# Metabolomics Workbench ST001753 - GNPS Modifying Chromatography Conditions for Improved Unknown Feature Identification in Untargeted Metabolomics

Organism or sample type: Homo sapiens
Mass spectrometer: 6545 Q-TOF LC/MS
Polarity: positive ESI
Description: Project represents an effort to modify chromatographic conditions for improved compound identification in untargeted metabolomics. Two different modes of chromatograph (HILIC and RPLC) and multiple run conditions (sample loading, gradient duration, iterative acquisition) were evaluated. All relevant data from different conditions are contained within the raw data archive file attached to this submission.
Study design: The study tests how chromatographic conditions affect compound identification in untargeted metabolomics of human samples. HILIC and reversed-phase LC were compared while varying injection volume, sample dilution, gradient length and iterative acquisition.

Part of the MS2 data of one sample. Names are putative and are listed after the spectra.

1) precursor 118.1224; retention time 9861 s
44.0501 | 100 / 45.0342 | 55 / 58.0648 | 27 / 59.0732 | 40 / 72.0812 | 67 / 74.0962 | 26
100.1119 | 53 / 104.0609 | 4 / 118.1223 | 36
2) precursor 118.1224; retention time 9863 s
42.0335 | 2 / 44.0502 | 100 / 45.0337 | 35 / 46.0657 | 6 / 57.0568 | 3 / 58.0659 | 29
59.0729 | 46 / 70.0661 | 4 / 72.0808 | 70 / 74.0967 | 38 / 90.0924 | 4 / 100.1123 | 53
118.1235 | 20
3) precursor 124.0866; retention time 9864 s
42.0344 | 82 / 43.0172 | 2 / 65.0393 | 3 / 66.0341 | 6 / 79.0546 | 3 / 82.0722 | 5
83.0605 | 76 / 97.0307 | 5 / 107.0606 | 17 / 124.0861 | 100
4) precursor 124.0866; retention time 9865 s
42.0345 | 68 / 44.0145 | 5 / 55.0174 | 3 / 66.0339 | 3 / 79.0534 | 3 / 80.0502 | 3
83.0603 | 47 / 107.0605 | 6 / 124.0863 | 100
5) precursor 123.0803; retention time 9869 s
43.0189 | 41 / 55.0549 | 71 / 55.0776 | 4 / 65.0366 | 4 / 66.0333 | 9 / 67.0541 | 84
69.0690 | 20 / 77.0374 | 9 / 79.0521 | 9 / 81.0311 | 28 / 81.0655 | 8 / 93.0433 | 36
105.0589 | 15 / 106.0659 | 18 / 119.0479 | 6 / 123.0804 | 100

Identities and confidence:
1 (118.1224): Level 2: N,N-Diethylethanolamine | C6H15NO | [M+H]+ | CCN(CC)CCO.
Annotated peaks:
  44.0501 = C2H6N+ (C4H10O lost)
  45.0342 = C2H5O+ (C4H11N lost)
  58.0648 = C3H8N+ (C3H8O lost)
  72.0812 = C4H10N+ (C2H6O lost)
  74.0962 = C4H12N+ (C2H4O lost)
  100.1119 = C6H14N+ (H2O lost)
  118.1223 = C6H16NO+ (precursor)
2 (118.1224): Level 2: N,N-Diethylethanolamine | C6H15NO | [M+H]+ | CCN(CC)CCO.
Annotated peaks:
  44.0502 = C2H6N+ (C4H10O lost)
  45.0337 = C2H5O+ (C4H11N lost)
  46.0657 = C2H8N+ (C4H8O lost)
  58.0659 = C3H8N+ (C3H8O lost)
  70.0661 = C4H8N+ (C2H8O lost)
  72.0808 = C4H10N+ (C2H6O lost)
  74.0967 = C4H12N+ (C2H4O lost)
  100.1123 = C6H14N+ (H2O lost)
  118.1235 = C6H16NO+ (precursor)
3 (124.0866): Ion formula C6H10N3+; adduct and structure open.
Annotated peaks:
  42.0344 = C2H4N+ (C4H6N2 lost)
  66.0341 = C4H4N+ (C2H6N2 lost)
  83.0605 = C4H7N2+ (C2H3N lost)
  107.0606 = C6H7N2+ (NH3 lost)
  124.0861 = C6H10N3+ (precursor)
4 (124.0866): Ion formula C6H10N3+; adduct and structure open.
Annotated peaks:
  42.0345 = C2H4N+ (C4H6N2 lost)
  66.0339 = C4H4N+ (C2H6N2 lost)
  80.0502 = C5H6N+ (CH4N2 lost)
  83.0603 = C4H7N2+ (C2H3N lost)
  107.0605 = C6H7N2+ (NH3 lost)
  124.0863 = C6H10N3+ (precursor)
5 (123.0803): Ion formula C8H11O+; adduct and structure open.
Annotated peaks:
  55.0549 = C4H7+ (C4H4O lost)
  67.0541 = C5H7+ (C3H4O lost)
  69.0690 = C5H9+ (C3H2O lost)
  123.0804 = C8H11O+ (precursor)
